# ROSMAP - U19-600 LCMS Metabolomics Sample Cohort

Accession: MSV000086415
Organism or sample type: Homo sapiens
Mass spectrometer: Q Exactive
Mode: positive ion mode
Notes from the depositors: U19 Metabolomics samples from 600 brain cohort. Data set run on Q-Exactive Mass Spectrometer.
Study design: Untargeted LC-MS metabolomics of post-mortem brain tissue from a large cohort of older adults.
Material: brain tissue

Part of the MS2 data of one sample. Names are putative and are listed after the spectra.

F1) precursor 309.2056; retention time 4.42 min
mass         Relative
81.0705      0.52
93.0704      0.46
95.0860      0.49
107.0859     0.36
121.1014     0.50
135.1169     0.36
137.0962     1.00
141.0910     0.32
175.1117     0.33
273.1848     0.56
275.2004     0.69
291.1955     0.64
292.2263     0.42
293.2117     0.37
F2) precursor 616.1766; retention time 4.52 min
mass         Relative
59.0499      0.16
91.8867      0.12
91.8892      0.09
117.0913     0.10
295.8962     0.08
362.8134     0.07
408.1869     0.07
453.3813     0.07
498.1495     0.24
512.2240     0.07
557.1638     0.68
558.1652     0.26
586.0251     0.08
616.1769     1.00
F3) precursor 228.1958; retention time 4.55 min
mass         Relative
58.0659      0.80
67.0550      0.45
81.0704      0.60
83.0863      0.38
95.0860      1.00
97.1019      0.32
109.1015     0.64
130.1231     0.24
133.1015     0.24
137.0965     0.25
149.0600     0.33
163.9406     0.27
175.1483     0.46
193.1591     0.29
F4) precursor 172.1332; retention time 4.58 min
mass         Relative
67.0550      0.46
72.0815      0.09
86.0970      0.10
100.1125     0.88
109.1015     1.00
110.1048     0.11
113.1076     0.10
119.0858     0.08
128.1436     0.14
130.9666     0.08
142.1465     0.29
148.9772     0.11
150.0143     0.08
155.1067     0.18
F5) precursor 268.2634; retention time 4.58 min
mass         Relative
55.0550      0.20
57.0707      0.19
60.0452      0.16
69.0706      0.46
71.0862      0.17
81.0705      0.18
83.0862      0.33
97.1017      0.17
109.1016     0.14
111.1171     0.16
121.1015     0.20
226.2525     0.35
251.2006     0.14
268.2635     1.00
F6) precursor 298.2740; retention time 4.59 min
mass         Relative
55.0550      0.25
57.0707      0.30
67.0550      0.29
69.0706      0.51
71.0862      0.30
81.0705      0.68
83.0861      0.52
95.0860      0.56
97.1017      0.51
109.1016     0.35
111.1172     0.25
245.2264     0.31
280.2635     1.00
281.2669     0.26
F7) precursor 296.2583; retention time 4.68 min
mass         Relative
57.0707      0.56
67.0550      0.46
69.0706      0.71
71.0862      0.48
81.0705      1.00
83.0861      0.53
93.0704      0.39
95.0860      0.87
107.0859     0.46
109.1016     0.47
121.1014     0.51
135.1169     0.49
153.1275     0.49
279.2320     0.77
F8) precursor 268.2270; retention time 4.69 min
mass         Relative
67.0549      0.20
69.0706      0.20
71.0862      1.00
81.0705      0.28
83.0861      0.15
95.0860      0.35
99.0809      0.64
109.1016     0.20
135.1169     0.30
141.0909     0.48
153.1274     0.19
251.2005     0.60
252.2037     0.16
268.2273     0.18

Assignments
F1 (309.2056): Ion formula C18H29O4+; adduct and structure open.
Peaks: 291.1955 C18H27O3+; 273.1848 C18H25O2+; 175.1117 C12H15O+; 141.0910 C8H13O2+; 137.0962 C9H13O+; 135.1169 C10H15+; 121.1014 C9H13+; 107.0859 C8H11+; 95.0860 C7H11+; 93.0704 C7H9+; 81.0705 C6H9+
F2 (616.1766): No confident match or formula.
F3 (228.1958): Ion formula C13H26NO2+; adduct and structure open. (p = 1.00).
Peaks: 193.1591 C13H21O+; 175.1483 C13H19+; 133.1015 C10H13+; 109.1015 C8H13+; 97.1019 C7H13+; 95.0860 C7H11+; 83.0863 C6H11+; 81.0704 C6H9+; 67.0550 C5H7+
F4 (172.1332): Ion formula C9H18NO2+; adduct and structure open.
Peaks: 155.1067 C9H15O2+; 119.0858 C9H11+; 109.1015 C8H13+; 67.0550 C5H7+
F5 (268.2634): Ion formula C17H34NO+; adduct and structure open.
Peaks: 268.2635 C17H34NO+ (precursor); 121.1015 C9H13+; 111.1171 C8H15+; 109.1016 C8H13+; 97.1017 C7H13+; 83.0862 C6H11+; 81.0705 C6H9+; 71.0862 C5H11+; 69.0706 C5H9+; 60.0452 C2H6NO+; 57.0707 C4H9+; 55.0550 C4H7+
F6 (298.2740): Ion formula C18H36NO2+; adduct and structure open. (p = 1.00).
Peaks: 280.2635 C18H34NO+; 245.2264 C18H29+; 111.1172 C8H15+; 109.1016 C8H13+; 97.1017 C7H13+; 95.0860 C7H11+; 83.0861 C6H11+; 81.0705 C6H9+; 71.0862 C5H11+; 69.0706 C5H9+; 67.0550 C5H7+; 57.0707 C4H9+; 55.0550 C4H7+
F7 (296.2583): Ion formula C18H34NO2+; adduct and structure open.
Peaks: 279.2320 C18H31O2+; 153.1275 C10H17O+; 135.1169 C10H15+; 121.1014 C9H13+; 109.1016 C8H13+; 107.0859 C8H11+; 95.0860 C7H11+; 93.0704 C7H9+; 83.0861 C6H11+; 81.0705 C6H9+; 71.0862 C5H11+; 69.0706 C5H9+; 67.0550 C5H7+; 57.0707 C4H9+
F8 (268.2270): Ion formula C16H30NO2+; adduct and structure open. (p = 0.96).
Peaks: 268.2273 C16H30NO2+ (precursor); 251.2005 C16H27O2+; 153.1274 C10H17O+; 141.0909 C8H13O2+; 135.1169 C10H15+; 109.1016 C8H13+; 99.0809 C6H11O+; 95.0860 C7H11+; 83.0861 C6H11+; 81.0705 C6H9+; 71.0862 C5H11+; 69.0706 C5H9+; 67.0549 C5H7+
